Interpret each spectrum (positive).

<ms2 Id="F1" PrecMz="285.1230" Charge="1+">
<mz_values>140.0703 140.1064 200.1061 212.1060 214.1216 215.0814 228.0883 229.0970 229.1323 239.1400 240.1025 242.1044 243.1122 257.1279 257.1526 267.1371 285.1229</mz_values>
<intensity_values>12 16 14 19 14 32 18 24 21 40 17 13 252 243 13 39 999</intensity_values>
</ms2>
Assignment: Composition C16H17N2O3+; not identified further. Estimated probability 0.99. It comes off at 10.6 min.
Peaks: 285.1229 C16H17N2O3+ precursor | 257.1279 C15H17N2O2+ (loss of CO) | 243.1122 C14H15N2O2+ (loss of C2H2O) | 229.1323 C14H17N2O+ (loss of C2O2) | 229.0970 C13H13N2O2+ (loss of C3H4O) | 215.0814 C12H11N2O2+ (loss of C4H6O) | 214.1216 C14H16NO+ (loss of C2HNO2) | 212.1060 C14H14NO+ (loss of C2H3NO2) | 200.1061 C13H14NO+ (loss of C3H3NO2) | 140.0703 C7H10NO2+

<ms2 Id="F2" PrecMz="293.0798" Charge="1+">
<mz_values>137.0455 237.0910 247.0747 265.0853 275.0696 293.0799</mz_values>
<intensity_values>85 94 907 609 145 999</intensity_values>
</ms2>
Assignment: Composition C18H13O4+; not identified further. Estimated probability 1.00. It comes off at 10.6 min.
Peaks: 293.0799 C18H13O4+ precursor | 275.0696 C18H11O3+ (loss of H2O) | 265.0853 C17H13O3+ (loss of CO) | 247.0747 C17H11O2+ (loss of CH2O2) | 237.0910 C16H13O2+ (loss of C2O2)

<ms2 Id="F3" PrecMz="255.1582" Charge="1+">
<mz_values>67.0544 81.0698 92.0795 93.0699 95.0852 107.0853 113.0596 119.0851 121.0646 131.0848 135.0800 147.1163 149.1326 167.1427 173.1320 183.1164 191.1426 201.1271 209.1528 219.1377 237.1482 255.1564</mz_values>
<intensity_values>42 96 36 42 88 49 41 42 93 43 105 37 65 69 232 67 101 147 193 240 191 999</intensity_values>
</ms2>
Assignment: Not annotated. It comes off at 10.6 min.

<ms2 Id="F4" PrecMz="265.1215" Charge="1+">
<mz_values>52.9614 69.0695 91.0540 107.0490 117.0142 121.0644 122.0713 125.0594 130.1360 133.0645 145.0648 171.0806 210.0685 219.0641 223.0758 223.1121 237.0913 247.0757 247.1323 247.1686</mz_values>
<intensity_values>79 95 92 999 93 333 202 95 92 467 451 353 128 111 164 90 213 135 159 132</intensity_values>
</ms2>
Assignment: Composition C18H17O2+; not identified further. Estimated probability 1.00. It comes off at 10.7 min.
Chance of each structure: 5,6,11,12-tetrahydrochrysene-2,8-diol, Oc1ccc2c(c1)CCC1=C2CCc2cc(O)ccc21 as [M+H]+ (0.06) | 3'-methyl-2,2'-spirobi[1,3-dihydroindene]-1',5,5'-triol, CC1c2cc(O)ccc2C(O)C12Cc1ccc(O)cc1C2 as [M+H-H2O]+ (0.04) | something else (0.90)
Peaks: 237.0913 C16H13O2+ (loss of C2H4) | 223.1121 C16H15O+ (loss of C2H2O) | 223.0758 C15H11O2+ (loss of C3H6) | 171.0806 C12H11O+ (loss of C6H6O) | 145.0648 C10H9O+ | 133.0645 C9H9O+ | 125.0594 C7H9O2+ | 121.0644 C8H9O+ | 107.0490 C7H7O+ | 91.0540 C7H7+ | 69.0695 C5H9+

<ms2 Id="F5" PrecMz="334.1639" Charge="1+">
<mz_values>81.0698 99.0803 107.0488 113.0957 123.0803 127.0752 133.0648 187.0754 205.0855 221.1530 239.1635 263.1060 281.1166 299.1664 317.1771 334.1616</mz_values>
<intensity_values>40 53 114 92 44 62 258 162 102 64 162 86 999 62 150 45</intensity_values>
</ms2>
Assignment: C18H24NO5+; most likely C18H20O5 as [M+NH4]+. No structure assigned. Estimated probability 0.97. It comes off at 10.8 min.
Peaks: 334.1616 C18H24NO5+ precursor | 281.1166 C18H17O3+ (loss of 2 H2O + NH3) | 263.1060 C18H15O2+ (loss of H9NO3) | 221.1530 C14H21O2+ | 205.0855 C12H13O3+ | 187.0754 C12H11O2+ | 133.0648 C9H9O+ | 127.0752 C7H11O2+ | 123.0803 C8H11O+ | 113.0957 C7H13O+ | 107.0488 C7H7O+ | 99.0803 C6H11O+ | 81.0698 C6H9+

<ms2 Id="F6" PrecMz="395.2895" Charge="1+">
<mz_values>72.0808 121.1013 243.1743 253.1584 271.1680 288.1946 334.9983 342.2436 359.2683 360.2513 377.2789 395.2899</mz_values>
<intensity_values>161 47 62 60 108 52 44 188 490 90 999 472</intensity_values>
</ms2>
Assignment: C22H39N2O4+; most likely C22H38N2O4 as [M+H]+. No structure assigned. Estimated probability 0.90. It comes off at 10.8 min.
Peaks: 395.2899 C22H39N2O4+ precursor | 377.2789 C22H37N2O3+ (loss of H2O) | 359.2683 C22H35N2O2+ (loss of 2 H2O) | 121.1013 C9H13+ | 72.0808 C4H10N+

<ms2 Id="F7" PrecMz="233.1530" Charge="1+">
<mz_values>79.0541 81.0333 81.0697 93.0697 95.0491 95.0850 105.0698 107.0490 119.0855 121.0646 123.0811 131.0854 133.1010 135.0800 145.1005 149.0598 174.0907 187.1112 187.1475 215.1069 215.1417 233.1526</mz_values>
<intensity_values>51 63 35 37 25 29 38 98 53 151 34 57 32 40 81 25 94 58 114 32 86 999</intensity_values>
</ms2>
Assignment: Composition C15H21O2+; not identified further. Estimated probability 1.00. It comes off at 10.8 min.
Peaks: 233.1526 C15H21O2+ precursor | 187.1475 C14H19+ (loss of CH2O2) | 187.1112 C13H15O+ (loss of C2H6O) | 149.0598 C9H9O2+ (loss of C6H12) | 145.1005 C11H13+ (loss of C4H8O2) | 135.0800 C9H11O+ (loss of C6H10O) | 133.1010 C10H13+ | 131.0854 C10H11+ | 123.0811 C8H11O+ | 121.0646 C8H9O+ | 119.0855 C9H11+ | 107.0490 C7H7O+ | 105.0698 C8H9+ | 95.0850 C7H11+ | 95.0491 C6H7O+ | 93.0697 C7H9+ | 81.0697 C6H9+ | 81.0333 C5H5O+ | 79.0541 C6H7+

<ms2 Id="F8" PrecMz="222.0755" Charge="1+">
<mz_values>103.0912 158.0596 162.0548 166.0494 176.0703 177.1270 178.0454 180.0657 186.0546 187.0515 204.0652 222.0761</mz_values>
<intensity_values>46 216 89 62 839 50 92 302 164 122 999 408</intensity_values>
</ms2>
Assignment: C11H12NO4+; most likely C11H11NO4 as [M+H]+. No structure assigned. Estimated probability 0.93. It comes off at 10.8 min.
Chance of each structure for C11H11NO4 [M+H]+: CC(=O)C(=O)Nc1ccc(CC(=O)O)cc1 (in silico) (0.06) | Hyrtioerectine C, O=C(O)C(O)Cc1c[nH]c2ccc(O)cc12 (0.06) | something else (0.88)
Peaks: 222.0761 C11H12NO4+ precursor | 204.0652 C11H10NO3+ (loss of H2O) | 186.0546 C11H8NO2+ (loss of 2 H2O) | 180.0657 C9H10NO3+ (loss of C2H2O) | 176.0703 C10H10NO2+ (loss of CH2O2) | 166.0494 C8H8NO3+ (loss of C3H4O) | 162.0548 C9H8NO2+ (loss of C2H4O2) | 158.0596 C10H8NO+ (loss of CH2O2 + H2O)

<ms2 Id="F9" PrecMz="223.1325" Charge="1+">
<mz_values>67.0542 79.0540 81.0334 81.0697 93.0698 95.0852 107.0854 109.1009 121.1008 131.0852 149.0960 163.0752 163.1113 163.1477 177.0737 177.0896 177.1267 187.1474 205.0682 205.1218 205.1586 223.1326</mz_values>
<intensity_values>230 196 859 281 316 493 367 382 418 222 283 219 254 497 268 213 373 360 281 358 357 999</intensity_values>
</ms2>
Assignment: Composition C13H19O3+; not identified further. Estimated probability 0.99. It comes off at 10.8 min.
Peaks: 223.1326 C13H19O3+ precursor | 205.1218 C13H17O2+ (loss of H2O) | 177.1267 C12H17O+ (loss of CH2O2) | 163.1113 C11H15O+ (loss of C2H4O2) | 163.0752 C10H11O2+ (loss of C3H8O) | 149.0960 C10H13O+ (loss of C3H6O2) | 131.0852 C10H11+ (loss of C3H8O3) | 121.1008 C9H13+ | 109.1009 C8H13+ | 107.0854 C8H11+ | 95.0852 C7H11+ | 93.0698 C7H9+ | 81.0697 C6H9+ | 81.0334 C5H5O+ | 79.0540 C6H7+ | 67.0542 C5H7+

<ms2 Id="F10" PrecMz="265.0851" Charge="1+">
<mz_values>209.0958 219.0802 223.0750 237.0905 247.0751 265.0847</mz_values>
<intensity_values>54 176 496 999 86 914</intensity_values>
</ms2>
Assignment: Composition C17H13O3+; not identified further. Likely class: Naphthalenes. Estimated probability 1.00. It comes off at 10.9 min.
Peaks: 265.0847 C17H13O3+ precursor | 247.0751 C17H11O2+ (loss of H2O) | 237.0905 C16H13O2+ (loss of CO) | 223.0750 C15H11O2+ (loss of C2H2O) | 219.0802 C16H11O+ (loss of CH2O2) | 209.0958 C15H13O+ (loss of C2O2)

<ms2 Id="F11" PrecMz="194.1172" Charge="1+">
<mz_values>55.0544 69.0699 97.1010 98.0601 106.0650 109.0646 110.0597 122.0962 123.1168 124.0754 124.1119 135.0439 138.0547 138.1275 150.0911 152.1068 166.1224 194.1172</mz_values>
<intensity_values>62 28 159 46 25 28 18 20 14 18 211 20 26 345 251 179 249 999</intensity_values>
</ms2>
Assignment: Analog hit: a known compound | CC1(C)C2CCC1(C(=O)O)C(=O)C2 | [M+H-H2O]+ | delta +29.0265 | +CH3N. That gives C11H16NO2+. The scaffold is a hypothesis. It comes off at 11.0 min.
Peaks: 194.1172 C11H16NO2+ precursor | 166.1224 C10H16NO+ (loss of CO) | 152.1068 C9H14NO+ (loss of C2H2O) | 150.0911 C9H12NO+ (loss of C2H4O) | 138.1275 C9H16N+ (loss of C2O2) | 138.0547 C7H8NO2+ (loss of C4H8) | 124.1119 C8H14N+ (loss of C3H2O2) | 124.0754 C7H10NO+ (loss of C4H6O) | 122.0962 C8H12N+ (loss of C3H4O2) | 110.0597 C6H8NO+ (loss of C5H8O) | 109.0646 C7H9O+ (loss of C4H7NO) | 98.0601 C5H8NO+ (loss of C6H8O) | 97.1010 C7H13+ (loss of C4H3NO2) | 69.0699 C5H9+ | 55.0544 C4H7+

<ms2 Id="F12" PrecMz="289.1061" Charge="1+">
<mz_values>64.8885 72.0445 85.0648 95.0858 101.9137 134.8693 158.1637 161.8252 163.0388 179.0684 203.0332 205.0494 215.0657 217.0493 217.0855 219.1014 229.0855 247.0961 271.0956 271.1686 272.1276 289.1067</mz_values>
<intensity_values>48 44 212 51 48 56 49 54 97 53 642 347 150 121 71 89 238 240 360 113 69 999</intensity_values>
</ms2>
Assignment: Composition C16H17O5+; not identified further. Likely class: Coumarins and derivatives. Estimated probability 1.00. It comes off at 11.0 min.
Peaks: 289.1067 C16H17O5+ precursor | 271.0956 C16H15O4+ (loss of H2O) | 247.0961 C14H15O4+ (loss of C2H2O) | 229.0855 C14H13O3+ (loss of C2H4O2) | 219.1014 C13H15O3+ (loss of C3H2O2) | 217.0855 C13H13O3+ (loss of C3H4O2) | 217.0493 C12H9O4+ (loss of C4H8O) | 205.0494 C11H9O4+ (loss of C5H8O) | 203.0332 C11H7O4+ (loss of C5H10O) | 163.0388 C9H7O3+ | 95.0858 C7H11+ | 85.0648 C5H9O+

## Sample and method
Source: Homo sapiens
Treatment: omnivore diet
Method: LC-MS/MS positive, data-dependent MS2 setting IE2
Material: stool
Extract: lyophilized
Study: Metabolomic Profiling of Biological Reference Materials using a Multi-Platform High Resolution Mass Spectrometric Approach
